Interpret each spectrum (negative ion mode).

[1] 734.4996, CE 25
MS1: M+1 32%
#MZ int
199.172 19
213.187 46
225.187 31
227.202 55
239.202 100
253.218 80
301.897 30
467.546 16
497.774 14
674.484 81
Lipid PC 29:1 (C37H72NO8P, [M+HCOO]-); chains and positions are not fixed. Eluted at 447 s.
Peak assignments: 253.218: C16H29O2- | 239.202: C15H27O2- | 227.202: C14H27O2- | 225.187: C14H25O2- | 213.187: C13H25O2- | 199.172: C12H23O2-

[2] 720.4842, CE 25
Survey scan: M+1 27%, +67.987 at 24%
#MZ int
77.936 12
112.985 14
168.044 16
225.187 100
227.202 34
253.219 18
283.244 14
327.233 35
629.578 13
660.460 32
Fragments are those of a phosphatidylcholine. Mass fits PC 14:0_14:1, C36H70NO8P, as [M+HCOO]-. Eluted at 437 s.
Peak assignments: 327.233: C22H31O2- | 283.244: C21H31- | 253.219: C16H29O2- | 227.202: C14H27O2- | 225.187: C14H25O2- | 168.044: C4H11NO4P-

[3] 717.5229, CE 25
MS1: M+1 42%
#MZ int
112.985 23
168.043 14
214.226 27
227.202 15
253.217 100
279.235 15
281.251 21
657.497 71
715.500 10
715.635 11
sphingomyelin; SM 32:2;O2; C37H73N2O6P; [M+HCOO]-. Eluted at 410 s.
Peak assignments: 253.217: C16H29O2- | 227.202: C14H27O2- | 168.043: C4H11NO4P-

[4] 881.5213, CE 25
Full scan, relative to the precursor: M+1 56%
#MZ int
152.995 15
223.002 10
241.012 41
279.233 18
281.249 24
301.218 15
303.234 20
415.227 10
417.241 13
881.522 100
Fragments are those of a phosphatidylinositol. Mass fits PI 38:6, C47H79O13P, as [M-H]-. Sum composition; the individual chains are not resolved. Eluted at 456 s.
Peak assignments: 881.522: C47H78O13P- (precursor) | 415.227: C21H36O6P- | 303.234: C20H31O2- | 301.218: C20H29O2- | 281.249: C18H33O2- | 279.233: C18H31O2- | 241.012: C6H10O8P- | 223.002: C6H8O7P- | 152.995: C3H6O5P-

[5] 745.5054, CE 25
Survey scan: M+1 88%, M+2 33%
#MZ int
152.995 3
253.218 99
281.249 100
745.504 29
phosphatidylglycerol (or its isomer BMP); PG 16:1_18:1; C40H75O10P; [M-H]-. Eluted at 460 s.
Peak assignments: 745.504: C40H74O10P- (precursor) | 281.249: C18H33O2- | 253.218: C16H29O2-

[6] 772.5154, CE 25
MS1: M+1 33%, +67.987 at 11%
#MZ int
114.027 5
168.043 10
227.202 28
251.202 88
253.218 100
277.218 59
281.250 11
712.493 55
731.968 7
Fragments are those of a phosphatidylcholine. Mass fits PC 16:1_16:2, C40H74NO8P, as [M+HCOO]-. Eluted at 455 s.
Peak assignments: 712.493: C39H71NO8P- (C2H4O2 lost) | 281.250: C18H33O2- | 277.218: C18H29O2- | 253.218: C16H29O2- | 251.202: C16H27O2- | 227.202: C14H27O2- | 168.043: C4H11NO4P-

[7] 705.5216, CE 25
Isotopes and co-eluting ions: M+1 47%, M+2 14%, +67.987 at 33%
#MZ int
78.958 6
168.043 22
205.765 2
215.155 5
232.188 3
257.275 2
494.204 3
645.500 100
Fragments are those of a sphingomyelin. Mass fits SM 31:1;O2, C36H73N2O6P, as [M+HCOO]-. Sum composition; the individual chains are not resolved. Eluted at 429 s.
Peak assignments: 645.500: C35H70N2O6P- (C2H4O2 lost) | 168.043: C4H11NO4P-

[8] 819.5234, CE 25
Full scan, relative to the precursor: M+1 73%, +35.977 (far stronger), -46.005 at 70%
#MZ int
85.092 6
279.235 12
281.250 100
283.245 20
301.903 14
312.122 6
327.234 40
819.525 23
Composition C46H76O10P-; not identified further. Likely class: Glycerophospholipids. Eluted at 444 s.
Peak assignments: 819.525: C46H76O10P- (precursor) | 327.234: C22H31O2- | 283.245: C21H31- | 281.250: C18H33O2- | 279.235: C18H31O2-

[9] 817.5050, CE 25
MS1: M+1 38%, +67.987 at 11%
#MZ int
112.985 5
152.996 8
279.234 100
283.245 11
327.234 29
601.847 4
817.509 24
Lipid: PG 18:2_22:6 (C46H75O10P, [M-H]-). Chain lengths come from the fragments; sn-positions and double-bond positions are open. Eluted at 402 s.
Peak assignments: 817.509: C46H74O10P- (precursor) | 327.234: C22H31O2- | 283.245: C21H31- | 279.234: C18H31O2- | 152.996: C3H6O5P-

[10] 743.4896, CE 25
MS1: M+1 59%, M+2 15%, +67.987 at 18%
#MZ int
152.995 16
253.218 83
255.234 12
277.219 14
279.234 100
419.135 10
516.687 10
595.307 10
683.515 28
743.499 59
PG 16:1_18:2, C40H73O10P, [M-H]-; phosphatidylglycerol (or its isomer BMP) by its class-specific fragments. Eluted at 428 s.
Peak assignments: 279.234: C18H31O2- | 277.219: C18H29O2- | 255.234: C16H31O2- | 253.218: C16H29O2- | 152.995: C3H6O5P-

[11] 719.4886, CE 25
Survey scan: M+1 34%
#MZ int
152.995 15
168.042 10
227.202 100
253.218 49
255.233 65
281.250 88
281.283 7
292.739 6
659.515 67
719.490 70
Fragments are those of a phosphatidylglycerol (or its isomer BMP). Mass fits PG 32:1, C38H73O10P, as [M-H]-. Eluted at 459 s.
Peak assignments: 719.490: C38H72O10P- (precursor) | 281.250: C18H33O2- | 255.233: C16H31O2- | 253.218: C16H29O2- | 227.202: C14H27O2- | 152.995: C3H6O5P-

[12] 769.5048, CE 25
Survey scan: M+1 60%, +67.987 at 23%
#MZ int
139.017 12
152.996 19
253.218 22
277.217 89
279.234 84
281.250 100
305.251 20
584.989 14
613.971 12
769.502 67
[M-H]- of PG 36:4, C42H75O10P (rule-based lipid annotation). Only the total of carbons and double bonds is known. Eluted at 449 s.
Peak assignments: 769.502: C42H74O10P- (precursor) | 281.250: C18H33O2- | 279.234: C18H31O2- | 277.217: C18H29O2- | 253.218: C16H29O2- | 152.996: C3H6O5P- | 139.017: C3H8O4P-

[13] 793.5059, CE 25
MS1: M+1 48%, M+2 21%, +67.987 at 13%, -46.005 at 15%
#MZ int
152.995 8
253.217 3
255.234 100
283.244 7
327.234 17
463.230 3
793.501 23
phosphatidylglycerol (or its isomer BMP); PG 16:0_22:6; C44H75O10P; [M-H]-. Eluted at 446 s.
Peak assignments: 793.501: C44H74O10P- (precursor) | 327.234: C22H31O2- | 283.244: C21H31- | 255.234: C16H31O2- | 152.995: C3H6O5P-

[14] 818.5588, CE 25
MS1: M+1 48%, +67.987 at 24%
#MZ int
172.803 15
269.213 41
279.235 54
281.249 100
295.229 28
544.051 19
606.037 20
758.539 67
Lipid PC 34:2;O (C42H80NO9P, [M+HCOO]-); chains and positions are not fixed. Eluted at 429 s.
Peak assignments: 295.229: C18H31O3- | 281.249: C18H33O2- | 279.235: C18H31O2- | 269.213: C16H29O3-

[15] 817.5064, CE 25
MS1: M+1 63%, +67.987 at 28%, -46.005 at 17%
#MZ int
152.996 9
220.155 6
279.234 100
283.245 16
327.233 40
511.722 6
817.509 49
Head-group and chain ions give phosphatidylglycerol (or its isomer BMP): PG 18:2_22:6, C46H75O10P, [M-H]-. Eluted at 423 s.
Peak assignments: 817.509: C46H74O10P- (precursor) | 327.233: C22H31O2- | 283.245: C21H31- | 279.234: C18H31O2- | 152.996: C3H6O5P-

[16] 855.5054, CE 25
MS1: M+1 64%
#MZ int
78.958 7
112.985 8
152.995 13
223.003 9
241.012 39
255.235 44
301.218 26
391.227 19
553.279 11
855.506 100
Head-group and chain ions give phosphatidylinositol: PI 16:0_20:5, C45H77O13P, [M-H]-. Double-bond positions are not determined. Eluted at 449 s.
Peak assignments: 855.506: C45H76O13P- (precursor) | 553.279: C25H46O11P- | 391.227: C19H36O6P- | 301.218: C20H29O2- | 255.235: C16H31O2- | 241.012: C6H10O8P- | 152.995: C3H6O5P-

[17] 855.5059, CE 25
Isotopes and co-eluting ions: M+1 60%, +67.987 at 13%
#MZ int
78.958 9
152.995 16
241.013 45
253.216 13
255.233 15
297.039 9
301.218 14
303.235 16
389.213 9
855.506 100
Lipid: PI 16:0_20:5 (C45H77O13P, [M-H]-). Double-bond positions are not determined. Eluted at 436 s.
Peak assignments: 855.506: C45H76O13P- (precursor) | 389.213: C26H29O3- | 303.235: C20H31O2- | 301.218: C20H29O2- | 297.039: C9H14O9P- | 241.013: C6H10O8P- | 152.995: C3H6O5P-

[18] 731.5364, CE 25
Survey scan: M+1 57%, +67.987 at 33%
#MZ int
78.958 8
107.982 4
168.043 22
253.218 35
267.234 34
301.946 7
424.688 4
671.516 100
[M+HCOO]- of SM 33:2;O2, C38H75N2O6P (rule-based lipid annotation). Only the total of carbons and double bonds is known. Eluted at 436 s.
Peak assignments: 671.516: C37H72N2O6P- (C2H4O2 lost) | 267.234: C17H31O2- | 253.218: C16H29O2- | 168.043: C4H11NO4P- | 78.958: O3P-

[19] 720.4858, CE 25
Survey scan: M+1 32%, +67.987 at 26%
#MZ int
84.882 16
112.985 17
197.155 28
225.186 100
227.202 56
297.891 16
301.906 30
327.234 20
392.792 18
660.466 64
PC 14:0_14:1, C36H70NO8P, [M+HCOO]-; phosphatidylcholine by its class-specific fragments. Chain lengths come from the fragments; sn-positions and double-bond positions are open. Eluted at 430 s.
Peak assignments: 327.234: C22H31O2- | 227.202: C14H27O2- | 225.186: C14H25O2- | 197.155: C12H21O2-

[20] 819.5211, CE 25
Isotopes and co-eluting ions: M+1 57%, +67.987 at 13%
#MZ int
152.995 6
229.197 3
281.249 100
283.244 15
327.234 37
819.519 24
phosphatidylglycerol (or its isomer BMP); PG 18:1_22:6; C46H77O10P; [M-H]-. Eluted at 452 s.
Peak assignments: 819.519: C46H76O10P- (precursor) | 327.234: C22H31O2- | 283.244: C21H31- | 281.249: C18H33O2- | 152.995: C3H6O5P-

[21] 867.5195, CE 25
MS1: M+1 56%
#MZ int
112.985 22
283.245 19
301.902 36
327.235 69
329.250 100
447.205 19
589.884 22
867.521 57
C50H76O10P-; most likely C50H77O10P as [M-H]-. No structure assigned. Likely class: Glycerophospholipids. Eluted at 400 s.
Peak assignments: 867.521: C50H76O10P- (precursor) | 329.250: C22H33O2- | 327.235: C22H31O2- | 283.245: C21H31-

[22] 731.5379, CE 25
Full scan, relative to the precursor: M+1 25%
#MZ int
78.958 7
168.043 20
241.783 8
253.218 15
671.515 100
SM 33:2;O2, C38H75N2O6P, [M+HCOO]-; sphingomyelin by its class-specific fragments. Sum composition; the individual chains are not resolved. Eluted at 451 s.
Peak assignments: 671.515: C37H72N2O6P- (C2H4O2 lost) | 253.218: C16H29O2- | 168.043: C4H11NO4P- | 78.958: O3P-

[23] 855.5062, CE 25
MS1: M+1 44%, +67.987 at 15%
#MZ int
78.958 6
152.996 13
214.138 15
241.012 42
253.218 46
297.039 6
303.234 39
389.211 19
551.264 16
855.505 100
Level 3: PI 16:1_20:4 | C45H77O13P | [M-H]-. Eluted at 429 s.
Peak assignments: 855.505: C45H76O13P- (precursor) | 551.264: C25H44O11P- | 389.211: C19H34O6P- | 303.234: C20H31O2- | 297.039: C9H14O9P- | 253.218: C16H29O2- | 241.012: C6H10O8P- | 214.138: C15H18O-• | 152.996: C3H6O5P-

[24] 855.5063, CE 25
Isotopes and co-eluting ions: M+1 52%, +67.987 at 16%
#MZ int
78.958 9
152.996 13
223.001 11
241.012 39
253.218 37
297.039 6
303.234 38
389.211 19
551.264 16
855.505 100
Head-group and chain ions give phosphatidylinositol: PI 16:1_20:4, C45H77O13P, [M-H]-. Double-bond positions are not determined. Eluted at 422 s.
Peak assignments: 855.505: C45H76O13P- (precursor) | 551.264: C25H44O11P- | 389.211: C19H34O6P- | 303.234: C20H31O2- | 297.039: C9H14O9P- | 253.218: C16H29O2- | 241.012: C6H10O8P- | 223.001: C6H8O7P- | 152.996: C3H6O5P-

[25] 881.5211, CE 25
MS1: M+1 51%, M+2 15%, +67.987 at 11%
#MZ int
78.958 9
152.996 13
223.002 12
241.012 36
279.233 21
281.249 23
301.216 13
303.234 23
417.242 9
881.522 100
Fragments are those of a phosphatidylinositol. Mass fits PI 18:2_20:4, C47H79O13P, as [M-H]-. Double-bond positions are not determined. Eluted at 443 s.
Peak assignments: 881.522: C47H78O13P- (precursor) | 417.242: C21H38O6P- | 303.234: C20H31O2- | 281.249: C18H33O2- | 279.233: C18H31O2- | 241.012: C6H10O8P- | 223.002: C6H8O7P- | 152.996: C3H6O5P-

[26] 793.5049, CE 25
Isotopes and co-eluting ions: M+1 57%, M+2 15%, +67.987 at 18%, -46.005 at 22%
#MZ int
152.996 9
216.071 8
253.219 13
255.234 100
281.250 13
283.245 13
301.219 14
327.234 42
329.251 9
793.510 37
Head-group and chain ions give phosphatidylglycerol (or its isomer BMP): PG 16:0_22:6, C44H75O10P, [M-H]-. Double-bond positions are not determined. Eluted at 440 s.
Peak assignments: 793.510: C44H74O10P- (precursor) | 327.234: C22H31O2- | 301.219: C20H29O2- | 283.245: C21H31- | 281.250: C18H33O2- | 255.234: C16H31O2- | 152.996: C3H6O5P-

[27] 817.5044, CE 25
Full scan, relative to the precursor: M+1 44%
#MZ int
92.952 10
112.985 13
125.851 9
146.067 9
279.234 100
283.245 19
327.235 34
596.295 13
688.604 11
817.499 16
C46H74O10P-; most likely C46H75O10P as [M-H]-. No structure assigned. Likely class: Glycerophospholipids. Eluted at 396 s.
Peak assignments: 817.499: C46H74O10P- (precursor) | 327.235: C22H31O2- | 283.245: C21H31- | 279.234: C18H31O2-

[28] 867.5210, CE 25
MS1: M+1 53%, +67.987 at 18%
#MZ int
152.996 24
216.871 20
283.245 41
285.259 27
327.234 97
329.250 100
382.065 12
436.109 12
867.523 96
Fragments are those of a phosphatidylglycerol (or its isomer BMP). Mass fits PG 22:5_22:6, C50H77O10P, as [M-H]-. Eluted at 430 s.
Peak assignments: 867.523: C50H76O10P- (precursor) | 436.109: C24H21O6P-• | 329.250: C22H33O2- | 327.234: C22H31O2- | 285.259: C21H33- | 283.245: C21H31- | 152.996: C3H6O5P-

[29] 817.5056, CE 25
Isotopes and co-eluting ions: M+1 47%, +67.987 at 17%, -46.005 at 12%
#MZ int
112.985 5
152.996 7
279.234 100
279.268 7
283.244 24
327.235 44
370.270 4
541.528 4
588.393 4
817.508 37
Lipid: PG 18:2_22:6 (C46H75O10P, [M-H]-). Eluted at 416 s.
Peak assignments: 817.508: C46H74O10P- (precursor) | 327.235: C22H31O2- | 283.244: C21H31- | 279.234: C18H31O2- | 152.996: C3H6O5P-

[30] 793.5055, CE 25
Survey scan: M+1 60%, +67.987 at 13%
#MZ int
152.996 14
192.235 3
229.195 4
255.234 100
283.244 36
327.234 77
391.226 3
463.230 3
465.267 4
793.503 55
Fragments are those of a phosphatidylglycerol (or its isomer BMP). Mass fits PG 16:0_22:6, C44H75O10P, as [M-H]-. Double-bond positions are not determined. Eluted at 453 s.
Peak assignments: 793.503: C44H74O10P- (precursor) | 327.234: C22H31O2- | 283.244: C21H31- | 255.234: C16H31O2- | 152.996: C3H6O5P-

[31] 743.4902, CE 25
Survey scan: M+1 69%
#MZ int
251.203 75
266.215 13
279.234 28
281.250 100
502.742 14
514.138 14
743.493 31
C40H72O10P-; most likely C40H73O10P as [M-H]-. No structure assigned. Likely class: Glycerophospholipids. Eluted at 444 s.
Peak assignments: 743.493: C40H72O10P- (precursor) | 281.250: C18H33O2- | 279.234: C18H31O2- | 251.203: C16H27O2-

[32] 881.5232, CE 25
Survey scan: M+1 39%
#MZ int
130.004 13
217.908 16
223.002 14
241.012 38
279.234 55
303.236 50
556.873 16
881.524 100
C47H78O13P-; most likely C47H79O13P as [M-H]-. No structure assigned. Likely class: Glycerophospholipids. Eluted at 436 s.
Peak assignments: 881.524: C47H78O13P- (precursor) | 279.234: C18H31O2- | 241.012: C6H10O8P- | 223.002: C6H8O7P-

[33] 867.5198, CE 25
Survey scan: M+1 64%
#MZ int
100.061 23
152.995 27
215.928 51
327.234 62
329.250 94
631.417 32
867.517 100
Level 3: PG 22:5_22:6 | C50H77O10P | [M-H]-. Double-bond positions are not determined. Eluted at 408 s.
Peak assignments: 867.517: C50H76O10P- (precursor) | 631.417: C37H60O6P- | 329.250: C22H33O2- | 327.234: C22H31O2- | 152.995: C3H6O5P-

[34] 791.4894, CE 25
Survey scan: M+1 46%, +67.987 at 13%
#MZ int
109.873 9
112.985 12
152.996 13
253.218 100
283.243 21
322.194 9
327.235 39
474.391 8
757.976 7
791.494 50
[M-H]- of PG 16:1_22:6, C44H73O10P (rule-based lipid annotation). Chain lengths come from the fragments; sn-positions and double-bond positions are open. Eluted at 398 s.
Peak assignments: 791.494: C44H72O10P- (precursor) | 283.243: C21H31- | 253.218: C16H29O2- | 152.996: C3H6O5P-

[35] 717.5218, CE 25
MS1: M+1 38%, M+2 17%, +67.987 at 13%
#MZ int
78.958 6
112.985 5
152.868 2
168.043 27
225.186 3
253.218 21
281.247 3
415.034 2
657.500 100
Lipid: SM 32:2;O2 (C37H73N2O6P, [M+HCOO]-). Eluted at 389 s.
Peak assignments: 657.500: C36H70N2O6P- (C2H4O2 lost) | 253.218: C16H29O2- | 168.043: C8H8O4-•

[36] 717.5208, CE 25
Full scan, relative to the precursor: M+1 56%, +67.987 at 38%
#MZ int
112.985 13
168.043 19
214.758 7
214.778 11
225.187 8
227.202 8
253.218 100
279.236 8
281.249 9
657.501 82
sphingomyelin; SM 32:2;O2; C37H73N2O6P; [M+HCOO]-. Eluted at 403 s.
Peak assignments: 657.501: C36H70N2O6P- (C2H4O2 lost) | 281.249: C18H33O2- | 253.218: C16H29O2- | 227.202: C14H27O2- | 225.187: C14H25O2- | 168.043: C4H11NO4P-

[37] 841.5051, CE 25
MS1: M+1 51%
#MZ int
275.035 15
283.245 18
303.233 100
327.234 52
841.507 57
C48H74O10P-; most likely C48H75O10P as [M-H]-. No structure assigned. Likely class: Glycerophospholipids. Eluted at 396 s.
Peak assignments: 841.507: C48H74O10P- (precursor) | 327.234: C22H31O2- | 303.233: C20H31O2-

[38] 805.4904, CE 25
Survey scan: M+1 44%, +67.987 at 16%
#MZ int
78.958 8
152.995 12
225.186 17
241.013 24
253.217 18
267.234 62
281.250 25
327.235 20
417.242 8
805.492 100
Fragments are those of a phosphatidylinositol. Mass fits PI 32:2, C41H75O13P, as [M-H]-. Only the total of carbons and double bonds is known. Eluted at 422 s.
Peak assignments: 805.492: C41H74O13P- (precursor) | 417.242: C21H38O6P- | 327.235: C22H31O2- | 281.250: C18H33O2- | 267.234: C17H31O2- | 253.217: C16H29O2- | 241.013: C6H10O8P- | 225.186: C14H25O2- | 152.995: C3H6O5P- | 78.958: O3P-

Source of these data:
Sample origin: Homo sapiens
MS platform: ABI Sciex 6600 TripleTOF
Sample: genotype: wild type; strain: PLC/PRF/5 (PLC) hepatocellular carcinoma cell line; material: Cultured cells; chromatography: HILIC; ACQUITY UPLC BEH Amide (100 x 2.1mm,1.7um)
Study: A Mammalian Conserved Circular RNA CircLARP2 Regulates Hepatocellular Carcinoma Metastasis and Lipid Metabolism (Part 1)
